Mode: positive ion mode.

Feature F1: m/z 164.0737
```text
56.9654:161
61.0113:398 = C2H5S+
70.0657:999 = C4H8N+ (C2H6O2S lost)
72.9378:91
82.9968:146
84.9603:102
86.9562:133
86.9645:93
87.0268:141 = C4H7S+ (C2H7NO2 lost)
88.0398:110 = C3H6NO2+ (C3H8S lost)
91.0546:83
105.0371:180 = C4H9OS+ (C2H5NO lost)
116.0708:229 = C5H10NO2+ (CH4S lost)
118.0686:401 = C5H12NS+ (CH2O2 lost)
118.9676:193
119.9754:104
133.0318:510 = C5H9O2S+ (CH5N lost)
164.0744:237 = C6H14NO2S+ precursor
```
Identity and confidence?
Composition C6H14NO2S+; not identified further. Class: Carboxylic acids and derivatives. (p = 1.00). Elutes at 3.9 min.

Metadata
Sample origin: Arabidopsis thaliana
Mass spectrometer: Q Exactive
Preparation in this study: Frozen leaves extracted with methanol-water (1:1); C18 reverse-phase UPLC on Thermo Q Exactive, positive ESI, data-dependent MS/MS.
Time: 0 h after wounding
Method: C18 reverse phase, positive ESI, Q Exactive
Extract: methanol-water (1:1)
Genotype: sulfotransferase 2a mutant
Material: leaves
Treatment: wounding
Setting: ambient light
Title: Athaliana WT mutant 0-6h positive mode
